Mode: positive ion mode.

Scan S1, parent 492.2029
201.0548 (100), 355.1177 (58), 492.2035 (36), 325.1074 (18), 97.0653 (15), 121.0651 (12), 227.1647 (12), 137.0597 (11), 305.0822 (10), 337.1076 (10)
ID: Assigned ions: 355.1177 C20H19O6+, 325.1074 C19H17O5+, 201.0548 C12H9O3+, 137.0597 C8H9O2+, 121.0651 C8H9O+, 97.0653 C6H9O+. Ion formula C28H30NO7+; adduct and structure open. Eluted at 268 s.

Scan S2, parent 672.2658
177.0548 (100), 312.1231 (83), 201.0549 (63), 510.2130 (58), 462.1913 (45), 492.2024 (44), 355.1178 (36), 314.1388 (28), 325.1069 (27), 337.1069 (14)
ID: Fragments: 510.2130 C28H32NO8+, 312.1231 C18H18NO4+, 201.0549 C12H9O3+, 177.0548 C10H9O3+. C34H42NO13+; most likely C34H41NO13 as [M+H]+. No structure assigned. Class: Lignan glycosides. Eluted at 276 s.

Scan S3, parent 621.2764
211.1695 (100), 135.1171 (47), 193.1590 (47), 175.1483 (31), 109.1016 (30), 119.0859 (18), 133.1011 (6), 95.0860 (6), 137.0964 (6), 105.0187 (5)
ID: Assigned ions: 211.1695 C13H23O2+, 135.1171 C10H15+. Ion formula C28H45O15+; adduct and structure open. Class: Fatty Acyls. Eluted at 280 s.

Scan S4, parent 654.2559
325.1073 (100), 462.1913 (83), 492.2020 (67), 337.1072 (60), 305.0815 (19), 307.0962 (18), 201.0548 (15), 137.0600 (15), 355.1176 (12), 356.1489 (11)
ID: Assigned ions: 492.2020 C28H30NO7+, 462.1913 C27H28NO6+, 337.1072 C20H17O5+, 325.1073 C19H17O5+. C34H40NO12+; most likely C34H39NO12 as [M+H]+. No structure assigned. Class: 2-arylbenzofuran flavonoids. Eluted at 301 s.

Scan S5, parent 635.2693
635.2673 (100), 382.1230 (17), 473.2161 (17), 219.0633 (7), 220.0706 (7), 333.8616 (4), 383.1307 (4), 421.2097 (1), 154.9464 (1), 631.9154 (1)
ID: Fragments: 383.1307 C16H24NaO9+, 219.0633 C10H12NaO4+. C30H44NaO13+; most likely C30H44O13 as [M+Na]+. No structure assigned. Eluted at 338 s.

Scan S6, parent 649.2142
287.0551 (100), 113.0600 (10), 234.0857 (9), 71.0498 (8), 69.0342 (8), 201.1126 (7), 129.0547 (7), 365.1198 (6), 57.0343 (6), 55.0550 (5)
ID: Fragment formulas: 287.0551 C15H11O6+, 201.1126 C10H17O4+, 129.0547 C6H9O3+, 113.0600 C6H9O2+, 71.0498 C4H7O+, 69.0342 C4H5O+. C31H37O15+; most likely C31H36O15 as [M+H]+. No structure assigned. Class: Flavonoids. Eluted at 344 s.

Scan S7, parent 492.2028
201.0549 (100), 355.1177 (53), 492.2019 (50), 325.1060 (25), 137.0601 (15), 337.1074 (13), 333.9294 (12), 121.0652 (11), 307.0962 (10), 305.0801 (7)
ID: Main product ions: 355.1177 C20H19O6+, 201.0549 C12H9O3+. Ion formula C28H30NO7+; adduct and structure open. Eluted at 359 s.

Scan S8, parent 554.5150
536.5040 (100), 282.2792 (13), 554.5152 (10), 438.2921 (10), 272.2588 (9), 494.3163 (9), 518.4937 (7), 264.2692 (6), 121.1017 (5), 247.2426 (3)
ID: Assigned ions: 536.5040 C34H66NO3+, 282.2792 C18H36NO+, 272.2588 C16H34NO2+. Ion formula C34H68NO4+; adduct and structure open. Class: Sphingolipids. Eluted at 444 s.

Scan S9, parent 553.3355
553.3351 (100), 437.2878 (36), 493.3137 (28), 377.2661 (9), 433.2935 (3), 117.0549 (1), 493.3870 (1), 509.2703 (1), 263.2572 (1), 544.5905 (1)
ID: Main product ions: 493.3137 C26H46NaO7+, 437.2878 C23H42NaO6+, 377.2661 C21H38NaO4+, 117.0549 C5H9O3+. C28H50NaO9+; most likely C28H50O9 as [M+Na]+. No structure assigned. Class: Carboxylic acids and derivatives. Eluted at 444 s.
Candidates for C28H50O9 [M+Na]+, with the chance of each: CCCCCCCCCCCCCC(CCC(CC(=O)OC(CO)COC(C)=O)OC(C)=O)OC(C)=O (in silico) 14% | CCCCCCCCCCCC(CCCCC(CC(=O)OC(CO)COC(C)=O)OC(C)=O)OC(C)=O (in silico) 8% | not listed 78%

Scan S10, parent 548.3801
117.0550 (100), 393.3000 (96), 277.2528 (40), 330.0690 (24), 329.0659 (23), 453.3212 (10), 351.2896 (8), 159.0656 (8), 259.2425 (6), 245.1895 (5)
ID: C28H54NO9+; most likely C28H50O9 as [M+NH4]+. No structure assigned. Class: Carboxylic acids and derivatives. This ion alone may not settle the call. Eluted at 447 s.

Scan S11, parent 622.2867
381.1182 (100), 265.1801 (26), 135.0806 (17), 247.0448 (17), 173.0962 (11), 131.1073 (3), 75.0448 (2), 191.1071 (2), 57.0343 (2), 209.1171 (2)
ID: Fragment formulas: 381.1182 C18H21O9+, 265.1801 C16H25O3+. C31H44NO12+; most likely C31H40O12 as [M+NH4]+. No structure assigned. Class: Benzene and substituted derivatives. Eluted at 459 s.

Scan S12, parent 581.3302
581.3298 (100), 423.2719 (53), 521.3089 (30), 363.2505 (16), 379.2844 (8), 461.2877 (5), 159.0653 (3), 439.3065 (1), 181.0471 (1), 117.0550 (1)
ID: Peaks explained: 461.2877 C25H42NaO6+, 423.2719 C22H40NaO6+, 379.2844 C23H39O4+, 363.2505 C20H36NaO4+. C29H50NaO10+; most likely C29H50O10 as [M+Na]+. No structure assigned. Eluted at 470 s.
Candidates for C29H50O10 [M+Na]+, with the chance of each: 2,3-diacetyloxypropyl 9,10-diacetyloxyoctadecanoate, CCCCCCCCC(OC(C)=O)C(CCCCCCCC(=O)OCC(COC(C)=O)OC(C)=O)OC(C)=O 30% | 1,3-diacetyloxypropan-2-yl 9,10-diacetyloxyoctadecanoate, CCCCCCCCC(OC(C)=O)C(CCCCCCCC(=O)OC(COC(C)=O)COC(C)=O)OC(C)=O 7% | CCCCCCCCCCC(CCCCC(CC(=O)OCC(COC(C)=O)OC(C)=O)OC(C)=O)OC(C)=O (in silico) 3% | not listed 60%

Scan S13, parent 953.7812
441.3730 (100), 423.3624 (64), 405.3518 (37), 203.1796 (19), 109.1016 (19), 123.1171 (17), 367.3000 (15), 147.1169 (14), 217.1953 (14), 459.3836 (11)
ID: Fragment formulas: 441.3730 C30H49O2+, 423.3624 C30H47O+, 405.3518 C30H45+, 203.1796 C15H23+, 123.1171 C9H15+, 109.1016 C8H13+. Ion formula C60H105O8+; adduct and structure open. Eluted at 477 s.
Candidates for C30H52O4 [2M+H]+, with the chance of each: Protopanaxatriol, CC(C)=CCCC(C)(O)C1CCC2(C)C1C(O)CC1C3(C)CCC(O)C(C)(C)C3C(O)CC12C 18% | CC(C)=CCCC(C)(O)C1CCC2(C)C1CC(O)C1C3(C)C(O)CC(O)C(C)(C)C3CCC12C 3% | not listed 79%

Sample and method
Sample origin: Hibiscus sabdariffa
MS platform: Orbitrap Fusion
Setting: botanical garden, adult live plants
Material: leaf
Project: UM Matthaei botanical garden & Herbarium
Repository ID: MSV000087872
